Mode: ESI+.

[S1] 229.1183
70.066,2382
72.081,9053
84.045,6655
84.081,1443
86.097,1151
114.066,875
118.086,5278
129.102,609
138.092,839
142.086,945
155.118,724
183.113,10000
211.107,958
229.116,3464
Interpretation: The ion is C10H17N2O4+. Class: Carboxylic acids and derivatives. It comes off at 25 s.
Possible structures for C10H16N2O4 [M+H]+ (probability): Pyroglutamylvaline, CC(C)C(NC(=O)C1CCC(=O)N1)C(=O)O, p=29% | 3-(3,6-dioxo-5-propan-2-ylpiperazin-2-yl)propanoic acid, CC(C)C1NC(=O)C(CCC(=O)O)NC1=O, p=7% | none of these, p=64%
Annotated peaks: 211.107: C10H15N2O3+ loss of H2O | 183.113: C9H15N2O2+ loss of CH2O2 | 155.118: C8H15N2O+ loss of C2H2O3 | 142.086: C7H12NO2+ loss of C3H5NO2 | 138.092: C8H12NO+ loss of C2H5NO3 | 129.102: C6H13N2O+ | 118.086: C5H12NO2+ | 86.097: C5H12N+ | 84.081: C5H10N+ | 84.045: C4H6NO+ | 72.081: C4H10N+ | 70.066: C4H8N+

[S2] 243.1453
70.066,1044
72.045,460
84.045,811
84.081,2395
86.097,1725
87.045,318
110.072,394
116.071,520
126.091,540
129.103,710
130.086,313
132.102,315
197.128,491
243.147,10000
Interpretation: Best ion formula, uncertain: C10H19N4O3+. It comes off at 26 s.
Annotated peaks: 243.147: C10H19N4O3+ (precursor) | 132.102: C6H14NO2+ | 130.086: C6H12NO2+ | 129.103: C6H13N2O+ | 126.091: C7H12NO+ | 116.071: C5H10NO2+ | 110.072: C5H8N3+ | 87.045: C4H7O2+ | 86.097: C5H12N+ | 84.081: C5H10N+ | 84.045: C4H6NO+ | 72.045: C3H6NO+ | 70.066: C4H8N+

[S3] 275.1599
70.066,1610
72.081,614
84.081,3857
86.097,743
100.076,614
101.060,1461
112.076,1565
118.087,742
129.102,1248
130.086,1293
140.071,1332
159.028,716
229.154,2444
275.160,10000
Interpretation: C12H23N2O5+; most likely C12H22N2O5 as [M+H]+. No structure assigned. It comes off at 28 s.
Possible structures for C12H22N2O5 [M+H]+ (probability): CC(C)C(NCC(=O)NC(C(=O)O)C(C)C)C(=O)O, p=18% | none of these, p=82%
Annotated peaks: 275.160: C12H23N2O5+ (precursor) | 229.154: C11H21N2O3+ loss of CH2O2 | 140.071: C7H10NO2+ | 130.086: C6H12NO2+ | 129.102: C6H13N2O+ | 118.087: C5H12NO2+ | 112.076: C6H10NO+ | 101.060: C5H9O2+ | 100.076: C5H10NO+ | 86.097: C5H12N+ | 84.081: C5H10N+ | 72.081: C4H10N+ | 70.066: C4H8N+

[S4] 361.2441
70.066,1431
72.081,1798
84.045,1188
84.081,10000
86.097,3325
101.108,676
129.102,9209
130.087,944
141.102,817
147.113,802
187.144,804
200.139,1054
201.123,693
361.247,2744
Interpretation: C16H33N4O5+; most likely C16H32N4O5 as [M+H]+. No structure assigned. Class: Polypeptides. It comes off at 24 s.
Possible structures for C16H32N4O5 [M+H]+ (probability): Thr-Lys-Leu, CC(C)CC(NC(=O)C(CCCCN)NC(=O)C(N)C(C)O)C(=O)O, p=27% | Thr-Lys-Ile, CCC(C)C(NC(=O)C(CCCCN)NC(=O)C(N)C(C)O)C(=O)O, p=5% | none of these, p=68%
Annotated peaks: 361.247: C16H33N4O5+ (precursor) | 201.123: C9H17N2O3+ | 200.139: C9H18N3O2+ | 187.144: C9H19N2O2+ | 147.113: C6H15N2O2+ | 141.102: C7H13N2O+ | 130.087: C6H12NO2+ | 129.102: C6H13N2O+ | 101.108: C5H13N2+ | 86.097: C5H12N+ | 84.081: C5H10N+ | 84.045: C4H6NO+ | 72.081: C4H10N+ | 70.066: C4H8N+

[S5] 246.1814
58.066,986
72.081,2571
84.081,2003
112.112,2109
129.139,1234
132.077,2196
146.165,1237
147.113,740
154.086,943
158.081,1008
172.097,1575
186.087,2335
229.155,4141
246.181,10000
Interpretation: C11H24N3O3+; most likely C11H23N3O3 as [M+H]+. No structure assigned. It comes off at 20 s.
Possible structures for C11H23N3O3 [M+H]+ (probability): N8-succinylspermidine, NCCCNCCCCNC(=O)CCC(=O)O, p=45% | none of these, p=55%
Annotated peaks: 246.181: C11H24N3O3+ (precursor) | 229.155: C11H21N2O3+ loss of NH3 | 172.097: C8H14NO3+ loss of C3H10N2 | 158.081: C7H12NO3+ loss of C4H12N2 | 154.086: C8H12NO2+ loss of C3H12N2O | 147.113: C6H15N2O2+ loss of C5H9NO | 146.165: C7H20N3+ | 132.077: C4H10N3O2+ | 129.139: C7H17N2+ | 112.112: C7H14N+ | 84.081: C5H10N+ | 72.081: C4H10N+ | 58.066: C3H8N+

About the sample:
Source: Homo sapiens
Acquired on: Q Exactive
This injection: method: C18 reverse phase, ESI positive, Q Exactive; time: visit T2; treatment: anti-inflammatory diet; extract: methanol-water (1:1); clinical group: rheumatoid arthritis; material: feces
Title: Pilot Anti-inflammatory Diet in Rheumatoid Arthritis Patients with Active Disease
